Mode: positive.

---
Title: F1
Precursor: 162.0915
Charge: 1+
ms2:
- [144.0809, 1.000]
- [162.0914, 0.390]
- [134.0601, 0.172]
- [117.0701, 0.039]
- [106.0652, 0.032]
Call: Ion C10H12NO+, likely [M+H]+ of C10H11NO; structure open. Observed at 192 s.
Fragment ions: 134.0601: C8H8NO+ (C2H4 lost); 144.0809: C10H10N+ (H2O lost); 162.0914: C10H12NO+ precursor
Ranked candidates for C10H11NO [M+H]+: Indole-3-ethanol, OCCc1c[nH]c2ccccc12: 0.31; 2-(2H-isoindol-5-yl)ethanol, OCCc1ccc2c[nH]cc2c1: 0.03; none of these: 0.66

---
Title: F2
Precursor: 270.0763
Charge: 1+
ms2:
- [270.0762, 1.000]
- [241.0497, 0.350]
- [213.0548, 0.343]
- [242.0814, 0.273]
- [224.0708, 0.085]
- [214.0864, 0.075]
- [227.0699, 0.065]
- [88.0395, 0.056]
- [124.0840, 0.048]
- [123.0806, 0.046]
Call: The ion is C15H12NO4+. Observed at 191 s.
Fragment ions: 88.0395: C3H6NO2+ (C12H6O2 lost); 213.0548: C13H9O3+ (C2H3NO lost); 214.0864: C13H12NO2+ (C2O2 lost); 224.0708: C14H10NO2+ (CH2O2 lost); 227.0699: C14H11O3+ (HNCO lost); 241.0497: C14H9O4+ (CH3N lost); 242.0814: C14H12NO3+ (CO lost); 270.0762: C15H12NO4+ precursor

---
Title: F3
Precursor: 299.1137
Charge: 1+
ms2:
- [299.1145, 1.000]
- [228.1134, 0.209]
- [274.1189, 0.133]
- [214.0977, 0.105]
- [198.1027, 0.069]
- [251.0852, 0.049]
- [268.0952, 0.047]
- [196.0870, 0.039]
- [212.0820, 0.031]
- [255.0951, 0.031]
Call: The ion is C15H15N4O3+. This ion alone may not settle the call. Observed at 180 s.
Fragment ions: 196.0870: C12H10N3+ (C3H5NO3 lost); 198.1027: C12H12N3+ (C3H3NO3 lost); 212.0820: C12H10N3O+ (C3H5NO2 lost); 214.0977: C12H12N3O+ (C3H3NO2 lost); 228.1134: C13H14N3O+ (C2HNO2 lost); 268.0952: C14H12N4O2+•; 299.1145: C15H15N4O3+ precursor

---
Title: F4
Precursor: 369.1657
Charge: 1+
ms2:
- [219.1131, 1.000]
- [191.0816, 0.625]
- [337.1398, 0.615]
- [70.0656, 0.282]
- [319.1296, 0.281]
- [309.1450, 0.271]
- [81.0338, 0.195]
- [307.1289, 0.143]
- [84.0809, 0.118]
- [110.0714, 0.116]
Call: Ion C17H25N2O7+, likely [M+H]+ of C17H24N2O7; structure open. Observed at 184 s.
Fragment ions: 70.0656: C4H8N+; 81.0338: C5H5O+; 84.0809: C5H10N+; 191.0816: C10H11N2O2+ (C7H14O5 lost); 219.1131: C12H15N2O2+ (C5H10O5 lost); 307.1289: C15H19N2O5+ (C2H6O2 lost); 309.1450: C15H21N2O5+ (C2H4O2 lost); 319.1296: C16H19N2O5+ (CH6O2 lost); 337.1398: C16H21N2O6+ (CH4O lost)
Ranked candidates for C17H24N2O7 [M+H]+: COC(Cn1c(=O)c(=O)[nH]c2cc(C)c(C)cc21)C(O)C(O)C(O)CO (in silico): 0.12; none of these: 0.88

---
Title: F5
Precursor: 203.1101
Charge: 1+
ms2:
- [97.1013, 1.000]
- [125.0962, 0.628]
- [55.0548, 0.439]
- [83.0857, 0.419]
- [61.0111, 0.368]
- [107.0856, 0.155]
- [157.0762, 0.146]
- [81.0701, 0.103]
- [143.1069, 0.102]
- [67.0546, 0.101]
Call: The ion is C10H19O2S+. Observed at 200 s.
Fragment ions: 55.0548: C4H7+ (C6H12O2S lost); 61.0111: C2H5S+ (C8H14O2 lost); 67.0546: C5H7+ (C5H12O2S lost); 81.0701: C6H9+ (C4H10O2S lost); 83.0857: C6H11+ (C4H8O2S lost); 97.1013: C7H13+ (C3H6O2S lost); 107.0856: C8H11+ (C2H8O2S lost); 125.0962: C8H13O+ (C2H6OS lost); 143.1069: C8H15O2+ (C2H4S lost)

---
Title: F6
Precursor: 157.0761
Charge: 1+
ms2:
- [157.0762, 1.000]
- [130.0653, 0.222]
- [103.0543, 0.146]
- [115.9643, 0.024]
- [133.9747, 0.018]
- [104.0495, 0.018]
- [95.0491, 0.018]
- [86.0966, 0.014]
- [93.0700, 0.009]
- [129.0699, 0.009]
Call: The ion is C10H9N2+. Observed at 191 s.
Fragment ions: 103.0543: C8H7+ (C2H2N2 lost); 104.0495: C7H6N+ (C3H3N lost); 130.0653: C9H8N+ (HCN lost); 157.0762: C10H9N2+ precursor

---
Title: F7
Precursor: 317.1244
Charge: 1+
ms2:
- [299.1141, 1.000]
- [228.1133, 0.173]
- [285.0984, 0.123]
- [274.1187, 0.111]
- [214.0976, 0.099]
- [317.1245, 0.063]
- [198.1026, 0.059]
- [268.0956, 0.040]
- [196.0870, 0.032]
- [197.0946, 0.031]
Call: Ion C15H17N4O4+, likely [M+H]+ of C15H16N4O4; structure open. Observed at 179 s.
Fragment ions: 198.1026: C12H12N3+ (C3H5NO4 lost); 214.0976: C12H12N3O+ (C3H5NO3 lost); 228.1133: C13H14N3O+ (C2H3NO3 lost); 274.1187: C14H16N3O3+ (HNCO lost); 285.0984: C14H13N4O3+ (CH4O lost); 299.1141: C15H15N4O3+ (H2O lost); 317.1245: C15H17N4O4+ precursor

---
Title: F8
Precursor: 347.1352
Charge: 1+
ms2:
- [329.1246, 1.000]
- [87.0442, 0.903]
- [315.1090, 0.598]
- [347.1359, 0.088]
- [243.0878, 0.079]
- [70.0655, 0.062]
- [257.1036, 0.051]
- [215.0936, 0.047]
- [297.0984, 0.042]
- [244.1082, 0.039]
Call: Ion C16H19N4O5+, likely [M+H]+ of C16H18N4O5; structure open. Observed at 172 s.
Fragment ions: 70.0655: C4H8N+; 87.0442: C4H7O2+; 215.0936: C11H11N4O+ (C5H8O4 lost); 243.0878: C12H11N4O2+ (C4H8O3 lost); 257.1036: C13H13N4O2+ (C3H6O3 lost); 297.0984: C15H13N4O3+ (CH6O2 lost); 315.1090: C15H15N4O4+ (CH4O lost); 329.1246: C16H17N4O4+ (H2O lost); 347.1359: C16H19N4O5+ precursor

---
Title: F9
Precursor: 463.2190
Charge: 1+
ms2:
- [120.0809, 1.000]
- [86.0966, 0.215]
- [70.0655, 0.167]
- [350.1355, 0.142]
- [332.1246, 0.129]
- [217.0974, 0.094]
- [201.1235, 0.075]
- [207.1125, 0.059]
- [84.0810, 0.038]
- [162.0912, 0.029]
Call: Ion C22H31N4O7+, likely [M+H]+ of C22H30N4O7; structure open. Likely class: Carboxylic acids and derivatives. Observed at 194 s.
Fragment ions: 70.0655: C4H8N+; 86.0966: C5H12N+; 120.0809: C8H10N+; 201.1235: C9H17N2O3+; 207.1125: C11H15N2O2+; 217.0974: C12H13N2O2+; 332.1246: C16H18N3O5+ (C6H13NO2 lost); 350.1355: C16H20N3O6+ (C6H11NO lost)
Ranked candidates for C22H30N4O7 [M+H]+: CCC(C)C1NC(=O)C(CC(=O)O)NC(=O)C(CO)NC(=O)C(Cc2ccccc2)NC1=O (in silico): 0.11; CCC(C)C1NC(=O)C(Cc2ccccc2)NC(=O)C(CO)NC(=O)C(CC(=O)O)NC1=O (in silico): 0.09; none of these: 0.80

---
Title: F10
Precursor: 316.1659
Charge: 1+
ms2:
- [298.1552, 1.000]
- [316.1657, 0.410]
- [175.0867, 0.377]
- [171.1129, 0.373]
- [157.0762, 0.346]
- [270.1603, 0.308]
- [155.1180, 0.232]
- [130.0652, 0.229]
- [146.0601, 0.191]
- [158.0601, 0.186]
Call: Level 2: C17H21N3O3 | [M+H]+ | CC(C)CC1NC(=O)C2CC3(O)c4ccccc4NC3N2C1=O No standard was run, so an isomer is possible. Belongs to Organoheterocyclic compounds > Indoles and derivatives. Observed at 199 s.
Fragment ions: 130.0652: C9H8N+ (C8H14N2O3 lost); 146.0601: C9H8NO+ (C8H14N2O2 lost); 155.1180: C8H15N2O+ (C9H7NO2 lost); 157.0762: C10H9N2+ (C7H13NO3 lost); 158.0601: C10H8NO+ (C7H14N2O2 lost); 171.1129: C8H15N2O2+ (C9H7NO lost); 175.0867: C10H11N2O+ (C7H11NO2 lost); 270.1603: C16H20N3O+ (CH2O2 lost); 298.1552: C17H20N3O2+ (H2O lost); 316.1657: C17H22N3O3+ precursor

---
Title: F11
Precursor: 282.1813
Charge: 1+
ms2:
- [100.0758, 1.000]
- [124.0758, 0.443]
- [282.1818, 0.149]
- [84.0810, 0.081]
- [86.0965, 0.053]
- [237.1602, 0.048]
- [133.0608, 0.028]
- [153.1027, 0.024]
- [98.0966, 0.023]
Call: Ion C14H24N3O3+, likely [M+H]+ of C14H23N3O3; structure open. Observed at 186 s.
Fragment ions: 84.0810: C5H10N+ (C9H14N2O3 lost); 86.0965: C5H12N+ (C9H12N2O3 lost); 100.0758: C5H10NO+ (C9H14N2O2 lost); 124.0758: C7H10NO+ (C7H14N2O2 lost); 237.1602: C13H21N2O2+ (CH3NO lost); 282.1818: C14H24N3O3+ precursor
Ranked candidates for C14H23N3O3 [M+H]+: CN(C)C1(Cc2cc(CN3CCOCC3)on2)COC1: 0.21; none of these: 0.79

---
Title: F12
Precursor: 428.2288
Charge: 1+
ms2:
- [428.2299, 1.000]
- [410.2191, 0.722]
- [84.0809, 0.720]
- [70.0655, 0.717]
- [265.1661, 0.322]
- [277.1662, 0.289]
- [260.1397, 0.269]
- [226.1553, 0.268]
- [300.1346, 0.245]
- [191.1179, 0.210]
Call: The ion is C22H30N5O4+. Observed at 173 s.
Fragment ions: 70.0655: C4H8N+; 84.0809: C5H10N+; 191.1179: C11H15N2O+; 226.1553: C11H20N3O2+; 260.1397: C14H18N3O2+ (C8H12N2O2 lost); 265.1661: C13H21N4O2+ (C9H9NO2 lost); 277.1662: C14H21N4O2+ (C8H9NO2 lost); 300.1346: C16H18N3O3+ (C6H12N2O lost); 410.2191: C22H28N5O3+ (H2O lost); 428.2299: C22H30N5O4+ precursor

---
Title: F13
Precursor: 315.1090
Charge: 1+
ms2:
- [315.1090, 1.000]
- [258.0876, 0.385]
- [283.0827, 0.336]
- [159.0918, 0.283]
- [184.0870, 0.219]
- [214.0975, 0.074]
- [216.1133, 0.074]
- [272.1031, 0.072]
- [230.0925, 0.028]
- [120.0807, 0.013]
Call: Ion C15H15N4O4+, likely [M+H]+ of C15H14N4O4; structure open. Likely class: Pteridines and derivatives. Observed at 189 s.
Fragment ions: 159.0918: C10H11N2+ (C5H4N2O4 lost); 184.0870: C11H10N3+ (C4H5NO4 lost); 214.0975: C12H12N3O+ (C3H3NO3 lost); 216.1133: C12H14N3O+ (C3HNO3 lost); 230.0925: C12H12N3O2+ (C3H3NO2 lost); 258.0876: C13H12N3O3+ (C2H3NO lost); 272.1031: C14H14N3O3+ (HNCO lost); 283.0827: C14H11N4O3+ (CH4O lost); 315.1090: C15H15N4O4+ precursor

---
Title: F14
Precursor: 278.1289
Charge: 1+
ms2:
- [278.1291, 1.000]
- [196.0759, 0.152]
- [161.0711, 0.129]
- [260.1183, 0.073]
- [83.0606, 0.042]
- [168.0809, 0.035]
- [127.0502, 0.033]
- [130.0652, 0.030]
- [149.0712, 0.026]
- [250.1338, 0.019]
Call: Ion C17H16N3O+, likely [M+H]+ of C17H15N3O; structure open. Observed at 194 s.
Fragment ions: 83.0606: C4H7N2+ (C13H9NO lost); 130.0652: C9H8N+ (C8H8N2O lost); 149.0712: C8H9N2O+ (C9H7N lost); 161.0711: C9H9N2O+ (C8H7N lost); 168.0809: C12H10N+ (C5H6N2O lost); 196.0759: C13H10NO+ (C4H6N2 lost); 250.1338: C16H16N3+ (CO lost); 260.1183: C17H14N3+ (H2O lost); 278.1291: C17H16N3O+ precursor

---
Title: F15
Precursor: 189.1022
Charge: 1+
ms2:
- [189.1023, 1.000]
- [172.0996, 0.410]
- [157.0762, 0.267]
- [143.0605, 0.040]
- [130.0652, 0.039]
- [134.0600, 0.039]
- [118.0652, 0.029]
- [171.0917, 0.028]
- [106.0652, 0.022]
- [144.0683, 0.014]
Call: Ion C11H13N2O+, likely [M+H]+ of C11H12N2O; structure open. Observed at 175 s.
Fragment ions: 106.0652: C7H8N+ (C4H5NO lost); 118.0652: C8H8N+ (C3H5NO lost); 130.0652: C9H8N+ (C2H5NO lost); 134.0600: C8H8NO+ (C3H5N lost); 143.0605: C9H7N2+ (C2H6O lost); 157.0762: C10H9N2+ (CH4O lost); 171.0917: C11H11N2+ (H2O lost); 172.0996: C11H12N2+•; 189.1023: C11H13N2O+ precursor

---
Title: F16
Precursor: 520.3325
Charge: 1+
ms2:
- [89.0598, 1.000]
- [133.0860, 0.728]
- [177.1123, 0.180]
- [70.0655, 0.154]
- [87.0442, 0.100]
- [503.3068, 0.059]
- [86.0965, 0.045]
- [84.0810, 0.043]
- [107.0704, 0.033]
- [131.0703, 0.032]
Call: The ion is C22H50NO12+. Likely class: Organooxygen compounds. Observed at 173 s.
Fragment ions: 87.0442: C4H7O2+; 89.0598: C4H9O2+; 133.0860: C6H13O3+; 177.1123: C8H17O4+; 503.3068: C22H47O12+ (NH3 lost)

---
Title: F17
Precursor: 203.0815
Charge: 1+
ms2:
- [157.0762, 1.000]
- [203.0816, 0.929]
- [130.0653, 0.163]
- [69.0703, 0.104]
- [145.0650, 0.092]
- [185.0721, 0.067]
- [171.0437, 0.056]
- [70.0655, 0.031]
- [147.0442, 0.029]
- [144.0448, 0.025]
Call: The ion is C11H11N2O2+. Observed at 188 s.
Fragment ions: 130.0653: C9H8N+ (C2H3NO2 lost); 145.0650: C10H9O+ (CH2N2O lost); 157.0762: C10H9N2+ (CH2O2 lost); 185.0721: C11H9N2O+ (H2O lost); 203.0816: C11H11N2O2+ precursor

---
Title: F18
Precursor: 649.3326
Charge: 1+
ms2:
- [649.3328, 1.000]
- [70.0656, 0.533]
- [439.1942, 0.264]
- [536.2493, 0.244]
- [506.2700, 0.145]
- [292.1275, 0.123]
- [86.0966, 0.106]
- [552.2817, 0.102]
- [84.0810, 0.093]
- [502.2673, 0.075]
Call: Ion C32H46N6NaO7+, likely [M+Na]+ of C32H46N6O7; structure open. Likely class: Polypeptides. Observed at 197 s.
Fragment ions: 70.0656: C4H8N+; 84.0810: C5H10N+; 86.0966: C5H12N+; 292.1275: C12H19N3NaO4+; 506.2700: C23H39N4NaO7+•; 649.3328: C32H46N6NaO7+ precursor
Ranked candidates for C32H46N6O7 [M+Na]+: CCC(C)C(NC(=O)C1CCCN1C(=O)CNC(=O)C1CCCN1C(=O)C(N)Cc1ccccc1)C(=O)N1CCCC1C(=O)O (in silico): 0.08; CCC(C)C(N)C(=O)N1CCCC1C(=O)N1CCCC1C(=O)NCC(=O)NC(Cc1ccccc1)C(=O)N1CCCC1C(=O)O (in silico): 0.04; none of these: 0.88

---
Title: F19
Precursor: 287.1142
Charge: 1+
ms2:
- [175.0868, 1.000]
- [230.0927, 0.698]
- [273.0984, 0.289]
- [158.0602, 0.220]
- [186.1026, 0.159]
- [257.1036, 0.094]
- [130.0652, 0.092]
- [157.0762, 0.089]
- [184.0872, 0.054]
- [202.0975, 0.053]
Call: Ion C14H15N4O3+, likely [M+H]+ of C14H14N4O3; structure open. Likely class: Pteridines and derivatives. Observed at 194 s.
Fragment ions: 130.0652: C9H8N+ (C5H7N3O3 lost); 157.0762: C10H9N2+ (C4H6N2O3 lost); 158.0602: C10H8NO+ (C4H7N3O2 lost); 175.0868: C10H11N2O+ (C4H4N2O2 lost); 184.0872: C11H10N3+ (C3H5NO3 lost); 186.1026: C11H12N3+ (C3H3NO3 lost); 202.0975: C11H12N3O+ (C3H3NO2 lost); 230.0927: C12H12N3O2+ (C2H3NO lost); 257.1036: C13H13N4O2+ (CH2O lost); 273.0984: C13H13N4O3+ (CH2 lost)
Ranked candidates for C14H14N4O3 [M+H]+: 10-(methoxymethyl)-7,8-dimethylbenzo[g]pteridine-2,4-dione, COCn1c2nc(=O)[nH]c(=O)c-2nc2cc(C)c(C)cc21: 0.32; 10-(2-hydroxyethyl)-7,8-dimethylbenzo[g]pteridine-2,4-dione, Cc1cc2nc3c(=O)[nH]c(=O)nc-3n(CCO)c2cc1C: 0.08; COCn1c(=O)nc(O)c2nc3cc(C)c(C)cc3nc21 (in silico): 0.04; Cc1cc2c(cc1C)[n+]([O-])c1c(=O)n(C)c(=O)nc-1n2C: 0.03; none of these: 0.53

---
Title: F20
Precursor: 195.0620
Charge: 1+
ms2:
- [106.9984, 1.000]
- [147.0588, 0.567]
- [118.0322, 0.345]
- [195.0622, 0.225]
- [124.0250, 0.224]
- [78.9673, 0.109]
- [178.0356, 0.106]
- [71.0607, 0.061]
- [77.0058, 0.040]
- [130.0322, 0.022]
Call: Ion C6H15N2OS2+, likely [M+H]+ of C6H14N2OS2; structure open. Observed at 180 s.
Fragment ions: 71.0607: C3H7N2+ (C3H8OS2 lost); 78.9673: CH3S2+ (C5H12N2O lost); 106.9984: C3H7S2+ (C3H8N2O lost); 118.0322: C4H8NOS+ (C2H7NS lost); 124.0250: C3H10NS2+ (C3H5NO lost); 147.0588: C5H11N2OS+ (CH4S lost); 178.0356: C6H12NOS2+ (NH3 lost); 195.0622: C6H15N2OS2+ precursor

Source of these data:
Study organism: Bacteria
Acquired on: Q Exactive
Sample metadata: treatment: iron added; strain: JB182
Study: Cheese culture extracts 20190516
